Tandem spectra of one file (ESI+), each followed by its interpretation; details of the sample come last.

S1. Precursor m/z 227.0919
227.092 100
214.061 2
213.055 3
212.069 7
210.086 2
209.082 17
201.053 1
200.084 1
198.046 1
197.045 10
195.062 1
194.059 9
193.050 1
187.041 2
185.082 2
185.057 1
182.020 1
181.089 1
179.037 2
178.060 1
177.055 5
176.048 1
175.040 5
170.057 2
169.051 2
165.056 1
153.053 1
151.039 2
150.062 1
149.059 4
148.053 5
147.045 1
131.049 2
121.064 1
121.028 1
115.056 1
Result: C11H15O5+; most likely C11H14O5 as [M+H]+. No structure assigned. Class: Organooxygen compounds. Elutes at 244 s.
Peak formulas, by exact mass: 121.064: C8H9O+; 131.049: C9H7O+ (C2H8O4 lost); 147.045: C9H7O2+ (C2H8O3 lost); 149.059: C9H9O2+ (C2H6O3 lost); 151.039: C8H7O3+ (C3H8O2 lost); 169.051: C8H9O4+ (C3H6O lost); 170.057: C8H10O4+•; 175.040: C10H7O3+ (CH8O2 lost); 177.055: C10H9O3+ (CH6O2 lost); 185.082: C9H13O4+ (C2H2O lost); 193.050: C10H9O4+ (CH6O lost); 197.045: C9H9O5+ (C2H6 lost); 209.082: C11H13O4+ (H2O lost); 212.069: C10H12O5+•; 227.092: precursor

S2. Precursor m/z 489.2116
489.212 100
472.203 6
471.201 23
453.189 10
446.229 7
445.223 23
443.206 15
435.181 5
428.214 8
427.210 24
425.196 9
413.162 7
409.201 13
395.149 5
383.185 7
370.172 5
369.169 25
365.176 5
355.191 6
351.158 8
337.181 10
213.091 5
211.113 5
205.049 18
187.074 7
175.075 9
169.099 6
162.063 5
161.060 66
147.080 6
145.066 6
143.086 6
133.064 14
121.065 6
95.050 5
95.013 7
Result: C26H33O9+; most likely C26H32O9 as [M+H]+. No structure assigned. Elutes at 256 s.
Peak formulas, by exact mass: 95.013: C5H3O2+; 121.065: C8H9O+; 133.064: C9H9O+; 143.086: C11H11+; 147.080: C10H11O+; 161.060: C10H9O2+; 175.075: C11H11O2+; 205.049: C11H9O4+; 211.113: C15H15O+; 213.091: C14H13O2+; 337.181: C22H25O3+; 351.158: C22H23O4+; 355.191: C22H27O4+; 365.176: C23H25O4+; 383.185: C23H27O5+; 395.149: C23H23O6+ (C3H10O3 lost); 409.201: C25H29O5+ (CH4O4 lost); 413.162: C23H25O7+ (C3H8O2 lost); 425.196: C25H29O6+ (CH2O2 + H2O lost); 435.181: C26H27O6+ (3 H2O lost); 443.206: C25H31O7+ (CH2O2 lost); 445.223: C25H33O7+ (CO2 lost); 471.201: C26H31O8+ (H2O lost); 489.212: precursor

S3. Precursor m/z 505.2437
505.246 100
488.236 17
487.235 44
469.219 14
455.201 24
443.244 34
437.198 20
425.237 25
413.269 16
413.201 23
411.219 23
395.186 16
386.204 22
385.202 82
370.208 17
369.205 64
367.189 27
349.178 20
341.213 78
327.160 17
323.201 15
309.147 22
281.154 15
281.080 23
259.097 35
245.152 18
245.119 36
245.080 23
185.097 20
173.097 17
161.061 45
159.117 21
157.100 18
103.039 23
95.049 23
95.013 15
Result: C27H37O9+; most likely C27H36O9 as [M+H]+. No structure assigned. Elutes at 302 s.
Peak formulas, by exact mass: 95.013: C5H3O2+; 95.049: C6H7O+; 103.039: C4H7O3+; 157.100: C12H13+; 159.117: C12H15+; 161.061: C10H9O2+; 173.097: C12H13O+; 185.097: C13H13O+; 259.097: C15H15O4+; 281.154: C19H21O2+; 323.201: C22H27O2+; 327.160: C20H23O4+; 341.213: C22H29O3+; 369.205: C23H29O4+; 385.202: C23H29O5+; 395.186: C24H27O5+; 437.198: C26H29O6+ (CH8O3 lost); 443.244: C26H35O6+ (CH2O3 lost); 487.235: C27H35O8+ (H2O lost); 505.246: precursor

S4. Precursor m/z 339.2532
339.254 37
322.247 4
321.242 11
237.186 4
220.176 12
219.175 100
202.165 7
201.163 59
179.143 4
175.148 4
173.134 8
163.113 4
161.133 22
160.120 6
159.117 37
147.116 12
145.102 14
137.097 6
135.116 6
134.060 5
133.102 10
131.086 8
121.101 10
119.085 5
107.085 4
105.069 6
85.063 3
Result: C20H35O4+; most likely C20H34O4 as [M+H]+. No structure assigned. Elutes at 255 s.
Peak formulas, by exact mass: 119.085: C9H11+; 121.101: C9H13+; 131.086: C10H11+; 133.102: C10H13+; 135.116: C10H15+; 137.097: C9H13O+; 145.102: C11H13+; 147.116: C11H15+; 159.117: C12H15+; 161.133: C12H17+; 175.148: C13H19+; 179.143: C12H19O+; 219.175: C15H23O+; 321.242: C20H33O3+ (H2O lost); 339.254: precursor

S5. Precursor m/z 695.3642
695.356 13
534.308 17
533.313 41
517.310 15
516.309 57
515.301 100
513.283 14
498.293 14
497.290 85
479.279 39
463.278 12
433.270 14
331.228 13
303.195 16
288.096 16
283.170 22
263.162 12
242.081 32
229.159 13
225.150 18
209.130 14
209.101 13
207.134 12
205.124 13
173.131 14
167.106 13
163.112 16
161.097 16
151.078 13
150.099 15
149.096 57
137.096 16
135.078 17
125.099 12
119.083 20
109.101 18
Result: Ion formula C36H55O13+; adduct and structure open. Elutes at 252 s.
Peak formulas, by exact mass: 109.101: C8H13+; 137.096: C9H13O+; 149.096: C10H13O+; 161.097: C11H13O+; 163.112: C11H15O+; 167.106: C10H15O2+; 229.159: C16H21O+; 283.170: C19H23O2+; 303.195: C19H27O3+; 331.228: C21H31O3+; 497.290: C30H41O6+; 515.301: C30H43O7+; 516.309: C30H44O7+•; 533.313: C30H45O8+

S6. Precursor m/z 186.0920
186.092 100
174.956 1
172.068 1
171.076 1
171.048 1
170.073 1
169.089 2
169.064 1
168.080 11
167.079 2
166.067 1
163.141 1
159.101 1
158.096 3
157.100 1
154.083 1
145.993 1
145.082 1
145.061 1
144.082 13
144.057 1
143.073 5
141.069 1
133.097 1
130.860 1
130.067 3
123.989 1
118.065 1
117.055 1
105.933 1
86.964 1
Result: C12H12NO+; most likely C12H11NO as [M+H]+. No structure assigned. Elutes at 270 s.
Peak formulas, by exact mass: 118.065: C8H8N+ (C4H4O lost); 141.069: C11H9+ (CH3NO lost); 143.073: C10H9N+•; 144.082: C10H10N+ (C2H2O lost); 158.096: C11H12N+ (CO lost); 168.080: C12H10N+ (H2O lost); 169.064: C12H9O+ (NH3 lost); 169.089: C12H11N+•; 170.073: C12H10O+•; 186.092: precursor
Candidates for C12H13NO2 [M+H-H2O]+, with the chance of each: 0.12 Indole-3-butyric acid, O=C(O)CCCc1c[nH]c2ccccc12; 0.88 none of these

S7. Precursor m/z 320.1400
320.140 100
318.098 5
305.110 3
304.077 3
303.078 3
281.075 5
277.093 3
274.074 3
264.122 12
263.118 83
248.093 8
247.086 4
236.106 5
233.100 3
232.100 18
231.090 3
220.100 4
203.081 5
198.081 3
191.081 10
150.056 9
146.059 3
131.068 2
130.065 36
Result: C19H18N3O2+; most likely C19H17N3O2 as [M+H]+. No structure assigned. Elutes at 246 s.
Peak formulas, by exact mass: 130.065: C9H8N+; 150.056: C8H8NO2+; 191.081: C10H11N2O2+; 232.100: C16H12N2+•; 236.106: C16H14NO+ (C3H4N2O lost); 263.118: C17H15N2O+ (C2H3NO lost); 320.140: precursor

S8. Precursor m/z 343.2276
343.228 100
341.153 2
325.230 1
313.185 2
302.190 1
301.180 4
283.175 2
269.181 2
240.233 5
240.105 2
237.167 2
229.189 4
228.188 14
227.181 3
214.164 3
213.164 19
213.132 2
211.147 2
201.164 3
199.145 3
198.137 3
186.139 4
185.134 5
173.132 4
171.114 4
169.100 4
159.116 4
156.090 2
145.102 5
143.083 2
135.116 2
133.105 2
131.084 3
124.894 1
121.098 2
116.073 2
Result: Ion formula C22H31O3+; adduct and structure open. Elutes at 314 s.
Peak formulas, by exact mass: 145.102: C11H13+; 159.116: C12H15+; 173.132: C13H17+; 185.134: C14H17+; 201.164: C15H21+; 213.164: C16H21+; 228.188: C17H24+•; 301.180: C19H25O3+ (C3H6 lost); 343.228: precursor

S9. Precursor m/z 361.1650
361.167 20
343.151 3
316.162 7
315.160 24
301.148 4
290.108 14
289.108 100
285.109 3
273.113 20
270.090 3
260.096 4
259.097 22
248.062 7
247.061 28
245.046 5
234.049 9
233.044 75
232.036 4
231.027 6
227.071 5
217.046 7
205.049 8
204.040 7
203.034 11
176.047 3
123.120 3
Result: C20H25O6+; most likely C20H24O6 as [M+H]+. No structure assigned. Elutes at 298 s.
Peak formulas, by exact mass: 203.034: C11H7O4+; 227.071: C14H11O3+; 233.044: C12H9O5+; 245.046: C13H9O5+; 247.061: C13H11O5+; 259.097: C15H15O4+; 273.113: C16H17O4+ (C4H8O2 lost); 289.108: C16H17O5+ (C4H8O lost); 315.160: C19H23O4+ (CH2O2 lost); 361.167: precursor

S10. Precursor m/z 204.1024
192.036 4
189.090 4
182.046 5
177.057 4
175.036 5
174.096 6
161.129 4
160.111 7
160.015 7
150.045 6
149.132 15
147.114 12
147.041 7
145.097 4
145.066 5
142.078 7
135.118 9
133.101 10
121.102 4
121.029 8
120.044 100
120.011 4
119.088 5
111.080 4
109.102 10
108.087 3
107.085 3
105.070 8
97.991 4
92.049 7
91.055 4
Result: Ion formula C12H14NO2+; adduct and structure open. Elutes at 310 s.
Peak formulas, by exact mass: 91.055: C7H7+; 92.049: C6H6N+; 105.070: C8H9+ (C4H5NO2 lost); 111.080: C7H11O+ (C5H3NO lost); 120.044: C7H6NO+ (C5H8O lost); 121.029: C7H5O2+ (C5H9N lost); 133.101: C10H13+ (C2HNO2 lost); 145.066: C10H9O+ (C2H5NO lost)

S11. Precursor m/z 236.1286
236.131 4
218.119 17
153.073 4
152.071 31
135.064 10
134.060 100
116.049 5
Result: C13H18NO3+; most likely C13H17NO3 as [M+H]+. No structure assigned. Class: Benzene and substituted derivatives. Elutes at 305 s.
Peak formulas, by exact mass: 116.049: C8H6N+; 134.060: C8H8NO+; 152.071: C8H10NO2+ (C5H8O lost); 218.119: C13H16NO2+ (H2O lost); 236.131: precursor
Candidates for C13H17NO3 [M+H]+, with the chance of each: 0.08 2-[methyl(pentanoyl)amino]benzoic acid, CCCCC(=O)N(C)c1ccccc1C(=O)O; 0.07 2-[methyl(3-methylbutanoyl)amino]benzoic acid, CC(C)CC(=O)N(C)c1ccccc1C(=O)O; 0.85 none of these

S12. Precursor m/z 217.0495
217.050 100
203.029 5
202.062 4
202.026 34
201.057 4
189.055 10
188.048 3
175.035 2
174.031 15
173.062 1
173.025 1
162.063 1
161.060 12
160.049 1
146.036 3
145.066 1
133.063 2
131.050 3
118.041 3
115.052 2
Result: C12H9O4+; most likely C12H8O4 as [M+H]+. No structure assigned. Class: Coumarins and derivatives. Elutes at 366 s.
Peak formulas, by exact mass: 131.050: C9H7O+ (C3H2O3 lost); 161.060: C10H9O2+ (C2O2 lost); 174.031: C10H6O3+•; 189.055: C11H9O3+ (CO lost); 202.026: C11H6O4+•; 217.050: precursor
Candidates for C12H8O4 [M+H]+, with the chance of each: 0.30 sphondin, COc1cc2ccc(=O)oc2c2ccoc12; 0.08 4-methoxyfuro[3,2-g]chromen-5-one, COc1c2ccoc2cc2occc(=O)c12; 0.06 Isobergaptene, COc1cc2occc2c2oc(=O)ccc12; 0.05 3-methoxyfuro[2,3-h]chromen-2-one, COc1cc2ccc3occc3c2oc1=O; 0.04 methoxsalen, COc1c2occc2cc2ccc(=O)oc12; 0.47 none of these

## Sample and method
Sample origin: Citrus sinensis
Mass spectrometer: maXis 4G
Preparation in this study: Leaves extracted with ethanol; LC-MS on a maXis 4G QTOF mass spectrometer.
Extract: ethanol
Material: leaf
Method: maXis 4G LC-MS
Data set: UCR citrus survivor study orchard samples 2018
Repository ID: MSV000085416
